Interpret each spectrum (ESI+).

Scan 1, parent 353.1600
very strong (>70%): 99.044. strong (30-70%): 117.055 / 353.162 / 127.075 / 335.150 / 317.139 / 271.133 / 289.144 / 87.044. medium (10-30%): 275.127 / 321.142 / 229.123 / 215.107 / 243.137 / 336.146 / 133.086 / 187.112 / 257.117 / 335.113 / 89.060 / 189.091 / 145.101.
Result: C18H25O7+; most likely C18H24O7 as [M+H]+. No structure assigned. (p = 0.85). Retention time: 310 s.

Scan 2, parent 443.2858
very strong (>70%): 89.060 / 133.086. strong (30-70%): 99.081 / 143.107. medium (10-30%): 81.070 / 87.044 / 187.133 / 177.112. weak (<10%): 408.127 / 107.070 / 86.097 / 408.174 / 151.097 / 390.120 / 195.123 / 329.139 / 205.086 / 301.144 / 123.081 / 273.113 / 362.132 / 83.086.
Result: C20H43O10+; most likely C20H42O10 as [M+H]+. No structure assigned. Class: Organooxygen compounds. (p = 0.93). Retention time: 296 s.
Chance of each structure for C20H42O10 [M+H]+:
  CCC(CO)(COCCOCCOCCO)COCCOCCOCCOCCO (in silico) (8%)
  CCC(COCCOCCO)(COCCOCCO)COCCOCCOCCO (7%)
  CCC(O)COCCOCCOCCOCCOCCOCCOCCOCCO (4%)
  OCCOCCOCCOCCOCCCCC(O)COCCOCCOCCO (in silico) (3%)
  none of these (78%)

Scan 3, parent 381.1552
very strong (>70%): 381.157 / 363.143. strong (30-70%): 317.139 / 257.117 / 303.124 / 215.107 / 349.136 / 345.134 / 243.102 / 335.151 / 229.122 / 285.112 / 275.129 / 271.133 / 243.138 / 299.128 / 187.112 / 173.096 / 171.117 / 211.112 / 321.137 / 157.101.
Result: Ion formula C19H25O8+; adduct and structure open. (p = 1.00). Retention time: 312 s.

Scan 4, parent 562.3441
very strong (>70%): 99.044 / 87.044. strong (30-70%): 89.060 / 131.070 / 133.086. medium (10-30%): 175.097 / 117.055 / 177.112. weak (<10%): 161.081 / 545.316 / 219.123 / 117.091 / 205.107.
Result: C24H52NO13+; most likely C24H48O13 as [M+NH4]+. No structure assigned. (p = 0.99). Retention time: 313 s.
Chance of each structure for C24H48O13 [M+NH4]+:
  COC(=O)CCOCCOCCOCCOCCOCCOCCOCCOCCOCCOCCO (47%)
  none of these (53%)

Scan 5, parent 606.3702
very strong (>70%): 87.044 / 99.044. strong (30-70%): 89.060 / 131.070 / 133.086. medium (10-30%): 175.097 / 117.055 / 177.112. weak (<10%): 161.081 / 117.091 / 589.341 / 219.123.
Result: C26H56NO14+; most likely C26H52O14 as [M+NH4]+. No structure assigned. (p = 0.94). Retention time: 321 s.
Chance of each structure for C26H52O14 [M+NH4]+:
  CC(=O)OCCOCCOCCOCCOCCOCCOCCOCCOCCOCCOCCOCCO (in silico) (23%)
  none of these (77%)

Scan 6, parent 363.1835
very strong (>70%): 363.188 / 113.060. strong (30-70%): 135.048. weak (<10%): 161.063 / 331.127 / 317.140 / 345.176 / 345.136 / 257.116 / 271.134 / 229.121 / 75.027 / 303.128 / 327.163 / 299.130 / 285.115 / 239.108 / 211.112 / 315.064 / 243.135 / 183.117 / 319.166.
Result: Unassigned. Retention time: 325 s.

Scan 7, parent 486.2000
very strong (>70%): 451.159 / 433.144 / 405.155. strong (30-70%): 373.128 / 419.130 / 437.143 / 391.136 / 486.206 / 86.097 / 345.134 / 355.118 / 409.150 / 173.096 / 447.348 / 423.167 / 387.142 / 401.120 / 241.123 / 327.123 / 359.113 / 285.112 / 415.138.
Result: Ion formula C22H32NO11+; adduct and structure open. (p = 0.99). Retention time: 306 s.

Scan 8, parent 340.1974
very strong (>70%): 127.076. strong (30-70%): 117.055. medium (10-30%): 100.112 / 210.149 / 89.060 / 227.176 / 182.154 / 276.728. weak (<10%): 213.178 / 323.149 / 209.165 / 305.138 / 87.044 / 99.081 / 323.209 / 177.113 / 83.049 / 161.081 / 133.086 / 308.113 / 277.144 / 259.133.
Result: Ion formula C14H30NO8+; adduct and structure open. (p = 0.91). Retention time: 323 s.

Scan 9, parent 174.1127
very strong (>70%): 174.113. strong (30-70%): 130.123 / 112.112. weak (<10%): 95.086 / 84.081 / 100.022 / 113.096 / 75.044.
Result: Ion formula C8H16NO3+; adduct and structure open. Possibly formed in the source. (p = 1.00). Retention time: 285 s.

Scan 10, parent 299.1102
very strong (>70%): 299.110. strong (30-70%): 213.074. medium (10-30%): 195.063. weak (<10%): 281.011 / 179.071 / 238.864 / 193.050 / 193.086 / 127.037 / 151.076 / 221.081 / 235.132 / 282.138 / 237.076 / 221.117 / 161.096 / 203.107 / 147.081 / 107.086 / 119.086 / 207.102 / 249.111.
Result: C12H20NaO7+; most likely C12H20O7 as [M+Na]+. No structure assigned. (p = 0.95). Retention time: 299 s.
Chance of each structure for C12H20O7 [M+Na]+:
  3R-[3R-(3R-Hydroxybutyryloxy)-butyryloxy)buteric acid, CC(O)CC(=O)OC(C)CC(=O)OC(C)CC(=O)O (49%)
  none of these (51%)

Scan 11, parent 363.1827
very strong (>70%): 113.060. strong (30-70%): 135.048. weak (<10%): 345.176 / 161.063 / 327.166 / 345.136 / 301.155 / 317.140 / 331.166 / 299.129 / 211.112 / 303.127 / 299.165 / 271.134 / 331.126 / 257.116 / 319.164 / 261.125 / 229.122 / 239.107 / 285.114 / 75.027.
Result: Unassigned. Retention time: 317 s.

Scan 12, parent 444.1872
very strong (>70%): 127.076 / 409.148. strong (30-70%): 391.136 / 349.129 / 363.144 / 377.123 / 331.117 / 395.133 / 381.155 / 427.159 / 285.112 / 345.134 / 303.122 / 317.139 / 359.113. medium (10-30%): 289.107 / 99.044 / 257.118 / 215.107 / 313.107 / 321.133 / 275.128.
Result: C20H30NO10+; most likely C20H26O10 as [M+NH4]+. No structure assigned. (p = 0.97). Retention time: 304 s.

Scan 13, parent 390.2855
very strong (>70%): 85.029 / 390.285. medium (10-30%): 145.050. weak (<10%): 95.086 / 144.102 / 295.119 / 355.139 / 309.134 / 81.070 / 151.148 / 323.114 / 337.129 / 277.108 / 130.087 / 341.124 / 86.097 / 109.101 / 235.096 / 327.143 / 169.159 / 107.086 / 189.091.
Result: Fragments are those of a acylcarnitine. Mass fits CAR 13:0;O2, C20H39NO6, as [M+H]+. The places of the oxygens and of any double bond are not determined. Retention time: 321 s.

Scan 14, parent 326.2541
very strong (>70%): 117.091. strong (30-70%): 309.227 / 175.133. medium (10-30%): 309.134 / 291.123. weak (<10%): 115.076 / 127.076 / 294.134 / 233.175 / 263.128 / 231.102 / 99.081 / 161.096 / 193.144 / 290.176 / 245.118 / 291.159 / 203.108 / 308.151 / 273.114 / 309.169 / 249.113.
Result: C15H36NO6+; most likely C15H32O6 as [M+NH4]+. No structure assigned. Class: Organooxygen compounds. (p = 0.98). Retention time: 329 s.

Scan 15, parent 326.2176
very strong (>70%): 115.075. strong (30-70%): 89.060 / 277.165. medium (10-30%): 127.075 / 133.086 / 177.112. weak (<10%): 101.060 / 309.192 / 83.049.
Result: C14H32NO7+; most likely C14H28O7 as [M+NH4]+. No structure assigned. (p = 0.99). Retention time: 315 s.

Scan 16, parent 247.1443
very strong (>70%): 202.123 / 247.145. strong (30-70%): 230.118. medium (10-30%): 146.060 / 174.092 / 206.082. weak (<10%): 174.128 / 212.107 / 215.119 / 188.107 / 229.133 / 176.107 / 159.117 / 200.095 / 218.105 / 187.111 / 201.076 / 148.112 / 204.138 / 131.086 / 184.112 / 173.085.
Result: Ion formula C14H19N2O2+; adduct and structure open. (p = 1.00). Retention time: 301 s.

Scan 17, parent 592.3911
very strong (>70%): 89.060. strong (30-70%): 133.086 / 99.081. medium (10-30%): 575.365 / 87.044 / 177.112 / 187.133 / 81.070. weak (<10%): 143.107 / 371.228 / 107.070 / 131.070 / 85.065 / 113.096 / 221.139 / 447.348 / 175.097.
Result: C26H58NO13+; most likely C26H54O13 as [M+NH4]+. No structure assigned. Class: Organooxygen compounds. (p = 0.98). Retention time: 317 s.

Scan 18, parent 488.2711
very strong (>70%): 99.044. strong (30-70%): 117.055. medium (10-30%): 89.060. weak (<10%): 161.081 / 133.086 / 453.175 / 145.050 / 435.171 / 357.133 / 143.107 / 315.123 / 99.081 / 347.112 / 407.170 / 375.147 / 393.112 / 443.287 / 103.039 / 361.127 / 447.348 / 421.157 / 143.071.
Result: C20H42NO12+; most likely C20H38O12 as [M+NH4]+. No structure assigned. (p = 0.96). Retention time: 297 s.
Chance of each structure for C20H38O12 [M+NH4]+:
  O=C(O)CCOCCOCCOCCOCCOCCOCCOCCOCCC(=O)O (16%)
  none of these (84%)

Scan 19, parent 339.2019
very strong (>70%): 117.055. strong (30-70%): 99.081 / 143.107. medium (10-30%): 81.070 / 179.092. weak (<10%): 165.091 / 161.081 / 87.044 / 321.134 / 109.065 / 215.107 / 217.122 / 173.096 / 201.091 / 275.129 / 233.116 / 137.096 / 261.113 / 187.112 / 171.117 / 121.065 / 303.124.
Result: C15H31O8+; most likely C15H30O8 as [M+H]+. No structure assigned. (p = 0.92). Retention time: 304 s.

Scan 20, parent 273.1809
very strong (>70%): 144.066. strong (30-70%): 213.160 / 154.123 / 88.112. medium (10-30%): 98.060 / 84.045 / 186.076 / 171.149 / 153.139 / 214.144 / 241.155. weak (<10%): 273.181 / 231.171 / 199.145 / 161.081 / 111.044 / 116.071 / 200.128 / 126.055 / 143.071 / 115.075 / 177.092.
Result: C13H25N2O4+; most likely C13H24N2O4 as [M+H]+. No structure assigned. Class: Carboxylic acids and derivatives. (p = 0.99). Retention time: 316 s.

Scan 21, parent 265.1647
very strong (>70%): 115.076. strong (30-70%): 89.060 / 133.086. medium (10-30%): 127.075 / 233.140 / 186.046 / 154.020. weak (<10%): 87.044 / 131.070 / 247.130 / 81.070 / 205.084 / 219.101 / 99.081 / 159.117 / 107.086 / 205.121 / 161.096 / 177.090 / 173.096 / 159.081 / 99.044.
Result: Ion formula C12H25O6+; adduct and structure open. (p = 1.00). Retention time: 298 s.

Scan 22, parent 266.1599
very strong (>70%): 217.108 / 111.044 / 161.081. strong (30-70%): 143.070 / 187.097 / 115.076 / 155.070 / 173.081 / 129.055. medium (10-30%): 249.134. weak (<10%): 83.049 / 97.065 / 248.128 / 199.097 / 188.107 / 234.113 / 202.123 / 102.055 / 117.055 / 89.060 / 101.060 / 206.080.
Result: C11H24NO6+; most likely C11H20O6 as [M+NH4]+. No structure assigned. (p = 1.00). Retention time: 289 s.
Chance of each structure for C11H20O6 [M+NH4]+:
  6-O-[2-(2-hydroxyethoxy)ethyl] 1-O-methyl hexanedioate, COC(=O)CCCCC(=O)OCCOCCO (in silico) (15%)
  O=C(O)CCCCCC(=O)OCCOCCO (in silico) (3%)
  none of these (82%)

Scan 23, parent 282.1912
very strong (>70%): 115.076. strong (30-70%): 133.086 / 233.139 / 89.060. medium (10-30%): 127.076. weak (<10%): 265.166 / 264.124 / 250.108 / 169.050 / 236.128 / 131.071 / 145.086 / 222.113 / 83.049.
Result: C12H28NO6+; most likely C12H24O6 as [M+NH4]+. No structure assigned. (p = 0.99). Retention time: 298 s.

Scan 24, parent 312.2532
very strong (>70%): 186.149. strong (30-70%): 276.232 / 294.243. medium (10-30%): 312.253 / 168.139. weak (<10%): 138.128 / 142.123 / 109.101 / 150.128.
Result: C18H34NO3+; most likely C18H33NO3 as [M+H]+. No structure assigned. (p = 0.87). Retention time: 300 s.

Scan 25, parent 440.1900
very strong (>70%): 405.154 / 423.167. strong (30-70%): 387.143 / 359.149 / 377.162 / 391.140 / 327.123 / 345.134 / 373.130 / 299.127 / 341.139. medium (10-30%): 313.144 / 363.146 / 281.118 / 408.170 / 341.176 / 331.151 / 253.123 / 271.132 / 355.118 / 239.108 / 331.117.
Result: C21H30NO9+; most likely C21H26O9 as [M+NH4]+. No structure assigned. (p = 0.92). Retention time: 322 s.

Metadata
Source given for the study: environmental samples
Acquired on: Q Exactive
Preparation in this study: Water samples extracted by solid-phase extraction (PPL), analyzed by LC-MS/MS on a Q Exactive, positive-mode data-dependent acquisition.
Extract: solid-phase extraction (PPL)
Material: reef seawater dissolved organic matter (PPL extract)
Setting: coral reef, Moorea
Title: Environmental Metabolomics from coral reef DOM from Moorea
